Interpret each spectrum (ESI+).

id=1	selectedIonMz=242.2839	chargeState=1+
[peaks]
57.070 (29%) (C4H9+)
62.061 (8%)
71.086 (19%) (C5H11+)
81.071 (9%)
83.086 (13%) (C6H11+)
85.102 (9%) (C6H13+)
95.085 (19%)
109.102 (11%)
226.184 (10%)
242.284 (100%) (precursor)
Assignment: Composition C16H36N+; not identified further. Likely class: Organonitrogen compounds. RT = 4.9 min

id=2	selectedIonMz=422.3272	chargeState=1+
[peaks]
60.081 (20%) (C3H10N+)
67.054 (19%) (C5H7+)
81.070 (26%) (C6H9+)
85.028 (100%) (C4H5O2+)
95.085 (19%) (C7H11+)
109.101 (14%) (C8H13+)
123.118 (9%)
144.102 (5%) (C7H14NO2+)
184.073 (16%) (C9H12O4+•)
422.327 (67%) (precursor)
Assignment: Composition C25H44NO4+; not identified further. RT = 4.9 min

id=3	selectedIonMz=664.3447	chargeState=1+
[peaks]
86.060 (41%) (C4H8NO+)
91.054 (42%) (C7H7+)
119.086 (30%) (C9H11+)
122.060 (79%) (C7H8NO+)
140.071 (68%) (C7H10NO2+)
152.071 (56%) (C8H10NO2+)
188.092 (92%) (C8H14NO4+)
220.037 (33%) (C7H11NO5P+)
361.273 (100%) (C23H37O3+)
580.305 (30%) (C30H47NO8P+ loss of CH8O4)
Assignment: C31H55NO12P+; most likely C31H54NO12P as [M+H]+. No structure assigned. RT = 4.9 min.
Chance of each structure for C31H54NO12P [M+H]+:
- 0.14 CCCCCC=CCC=CCC=CCC=CCCCC(=O)OC(CO)COP(=O)(O)OCCNCC1(O)OCC(O)C(O)C1O (in silico)
- 0.08 CCCCCC=CCC=CCC=CCC=CCCCC(=O)OCC(O)COP(=O)(O)OCCNCC1(O)OCC(O)C(O)C1O (in silico)
- 0.78 none of these

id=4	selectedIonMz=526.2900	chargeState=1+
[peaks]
67.055 (25%) (C5H7+)
79.054 (25%) (C6H7+)
81.070 (21%) (C6H9+)
91.054 (25%) (C7H7+)
93.070 (29%) (C7H9+)
95.086 (15%) (C7H11+)
105.070 (16%) (C8H9+)
119.085 (19%) (C9H11+)
385.273 (100%) (C25H37O3+)
386.277 (35%)
Assignment: Composition C27H45NO7P+; not identified further. RT = 5.0 min

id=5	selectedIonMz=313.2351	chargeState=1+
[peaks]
69.070 (42%) (C5H9+)
71.086 (32%) (C5H11+)
81.070 (48%) (C6H9+)
93.070 (32%) (C7H9+)
95.085 (53%) (C7H11+)
113.096 (41%) (C7H13O+)
121.101 (40%) (C9H13+)
139.112 (31%) (C9H15O+)
277.215 (72%) (C18H29O2+ loss of 2 H2O)
295.226 (100%) (C18H31O3+ loss of H2O)
Assignment: Composition C18H33O4+; not identified further. RT = 5.0 min

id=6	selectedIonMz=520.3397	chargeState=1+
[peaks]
60.081 (6%) (C3H10N+)
86.096 (19%) (C5H12N+)
104.107 (90%) (C5H14NO+)
105.110 (5%)
125.000 (7%) (C2H6O4P+)
184.073 (100%) (C5H15NO4P+)
185.077 (6%)
502.329 (4%) (C26H49NO6P+ loss of H2O)
520.340 (11%) (precursor)
Assignment: Fragments are those of a lysophosphatidylcholine. Mass fits LPC 18:2, C26H50NO7P, as [M+H]+. RT = 5.0 min

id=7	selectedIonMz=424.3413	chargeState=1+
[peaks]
55.055 (4%)
60.081 (16%) (C3H10N+)
69.070 (9%) (C5H9+)
81.070 (3%)
83.086 (6%) (C6H11+)
85.028 (100%) (C4H5O2+)
86.032 (5%)
97.101 (4%)
144.102 (4%)
424.342 (45%) (precursor)
Assignment: Composition C25H46NO4+; not identified further. RT = 5.0 min

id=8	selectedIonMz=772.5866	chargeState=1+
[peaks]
60.081 (3%)
86.096 (13%) (C5H12N+)
104.107 (27%) (C5H14NO+)
125.000 (5%) (C2H6O4P+)
184.073 (100%) (C5H15NO4P+)
185.077 (5%)
496.339 (3%)
Assignment: Composition C43H83NO8P+; not identified further. RT = 5.1 min

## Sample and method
Organism: Homo sapiens
Instrument: Q Exactive
Preparation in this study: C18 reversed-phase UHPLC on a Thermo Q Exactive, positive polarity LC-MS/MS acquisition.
This injection: method: C18 RP-UHPLC, positive mode, Q Exactive; material: blood plasma
Project: ONR HumanStudy
MassIVE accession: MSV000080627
